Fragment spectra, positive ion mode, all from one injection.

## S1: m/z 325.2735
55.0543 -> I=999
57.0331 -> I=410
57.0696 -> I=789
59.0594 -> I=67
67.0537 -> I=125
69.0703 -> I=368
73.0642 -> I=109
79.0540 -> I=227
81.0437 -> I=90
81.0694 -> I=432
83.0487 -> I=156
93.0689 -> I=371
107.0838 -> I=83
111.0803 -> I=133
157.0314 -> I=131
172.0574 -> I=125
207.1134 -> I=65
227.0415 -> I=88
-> Composition C20H37O3+; not identified further. Possibly formed in the source. Retention time: 104 s.
Peak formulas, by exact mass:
55.0543: C4H7+
57.0331: C3H5O+
57.0696: C4H9+
67.0537: C5H7+
69.0703: C5H9+
73.0642: C4H9O+
79.0540: C6H7+
81.0694: C6H9+
83.0487: C5H7O+
93.0689: C7H9+
111.0803: C7H11O+

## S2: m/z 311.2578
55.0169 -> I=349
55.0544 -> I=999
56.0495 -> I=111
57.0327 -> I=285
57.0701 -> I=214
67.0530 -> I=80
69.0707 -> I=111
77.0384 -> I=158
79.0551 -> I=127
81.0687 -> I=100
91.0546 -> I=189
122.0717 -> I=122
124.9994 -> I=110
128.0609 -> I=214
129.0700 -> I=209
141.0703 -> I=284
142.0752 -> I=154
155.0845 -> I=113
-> Composition C19H35O3+; not identified further. Retention time: 70 s.
Peak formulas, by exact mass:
55.0169: C3H3O+
55.0544: C4H7+
57.0327: C3H5O+
57.0701: C4H9+
69.0707: C5H9+
77.0384: C6H5+
79.0551: C6H7+
91.0546: C7H7+
122.0717: C8H10O+•
129.0700: C10H9+

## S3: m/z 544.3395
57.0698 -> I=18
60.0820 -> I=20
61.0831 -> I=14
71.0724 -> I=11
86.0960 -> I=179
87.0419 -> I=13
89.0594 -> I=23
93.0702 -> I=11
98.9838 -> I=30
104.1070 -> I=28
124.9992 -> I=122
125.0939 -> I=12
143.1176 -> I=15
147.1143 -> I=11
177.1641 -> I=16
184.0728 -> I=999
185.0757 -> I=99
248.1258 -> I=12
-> Level 3: LPC 20:4 | C28H50NO7P | [M+H]+. Retention time: 97 s.
Peak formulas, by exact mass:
86.0960: C5H12N+
124.9992: C2H6O4P+

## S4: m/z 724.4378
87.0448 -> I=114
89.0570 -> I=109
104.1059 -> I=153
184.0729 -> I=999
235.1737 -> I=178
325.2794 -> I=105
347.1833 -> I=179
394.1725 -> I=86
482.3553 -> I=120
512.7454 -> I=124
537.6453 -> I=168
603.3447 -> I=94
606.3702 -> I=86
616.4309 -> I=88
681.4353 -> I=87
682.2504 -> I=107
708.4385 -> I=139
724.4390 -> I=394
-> Ion C39H59FN7O3S+; neutral C39H58FN7O3S, RDBE 14; structure open. Retention time: 159 s.
Peak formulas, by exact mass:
87.0448: C4H7O2+
235.1737: C12H27O2S+
681.4353: C38H58FN6O2S+
724.4390: precursor

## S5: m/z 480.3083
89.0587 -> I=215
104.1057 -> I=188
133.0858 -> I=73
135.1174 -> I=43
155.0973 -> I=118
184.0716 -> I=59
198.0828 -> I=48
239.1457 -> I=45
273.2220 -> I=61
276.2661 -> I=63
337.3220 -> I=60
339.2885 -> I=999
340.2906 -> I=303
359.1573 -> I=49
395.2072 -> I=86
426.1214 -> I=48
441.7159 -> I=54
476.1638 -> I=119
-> Composition C23H47NO7P+; not identified further. Likely class: Glycerophospholipids. Retention time: 150 s.
Peak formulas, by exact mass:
89.0587: C4H9O2+
133.0858: C6H13O3+
135.1174: C10H15+
339.2885: C21H39O3+

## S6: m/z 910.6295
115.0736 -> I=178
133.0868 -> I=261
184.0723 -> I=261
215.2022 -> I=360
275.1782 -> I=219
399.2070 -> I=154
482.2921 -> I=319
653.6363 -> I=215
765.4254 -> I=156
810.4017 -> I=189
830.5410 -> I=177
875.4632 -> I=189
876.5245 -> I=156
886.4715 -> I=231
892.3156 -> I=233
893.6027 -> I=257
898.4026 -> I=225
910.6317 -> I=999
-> Level 3: PC 46:10 | C54H88NO8P | [M+H]+. Retention time: 87 s.
Peak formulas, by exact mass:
399.2070: C24H32O3P+
482.2921: C29H40NO5+
893.6027: C54H86O8P+
910.6317: precursor

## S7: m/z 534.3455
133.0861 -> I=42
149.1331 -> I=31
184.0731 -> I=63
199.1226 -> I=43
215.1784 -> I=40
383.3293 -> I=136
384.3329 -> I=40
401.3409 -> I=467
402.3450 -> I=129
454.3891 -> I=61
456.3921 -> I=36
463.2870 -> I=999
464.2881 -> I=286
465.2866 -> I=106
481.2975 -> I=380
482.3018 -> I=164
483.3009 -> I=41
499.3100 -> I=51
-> C27H52NO7S+; most likely C27H48O7S as [M+NH4]+. No structure assigned. Likely class: Steroids and steroid derivatives. Retention time: 60 s.
Peak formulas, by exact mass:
215.1784: C16H23+
454.3891: C27H52NO4+
463.2870: C27H43O4S+
465.2866: C23H45O7S+
481.2975: C27H45O5S+
499.3100: C27H47O6S+

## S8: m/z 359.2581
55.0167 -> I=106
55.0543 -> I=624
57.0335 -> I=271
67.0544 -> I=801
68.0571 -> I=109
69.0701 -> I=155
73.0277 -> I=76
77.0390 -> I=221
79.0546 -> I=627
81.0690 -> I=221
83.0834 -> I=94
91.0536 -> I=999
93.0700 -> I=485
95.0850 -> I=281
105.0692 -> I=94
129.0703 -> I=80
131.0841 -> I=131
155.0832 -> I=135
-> Composition C23H35O3+; not identified further. Retention time: 64 s.
Peak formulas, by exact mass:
55.0543: C4H7+
57.0335: C3H5O+
67.0544: C5H7+
69.0701: C5H9+
73.0277: C3H5O2+
77.0390: C6H5+
79.0546: C6H7+
81.0690: C6H9+
91.0536: C7H7+
93.0700: C7H9+
95.0850: C7H11+
105.0692: C8H9+
129.0703: C10H9+

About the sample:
Sample origin: Tunicata
MS platform: 6545 Q-TOF LC/MS
Preparation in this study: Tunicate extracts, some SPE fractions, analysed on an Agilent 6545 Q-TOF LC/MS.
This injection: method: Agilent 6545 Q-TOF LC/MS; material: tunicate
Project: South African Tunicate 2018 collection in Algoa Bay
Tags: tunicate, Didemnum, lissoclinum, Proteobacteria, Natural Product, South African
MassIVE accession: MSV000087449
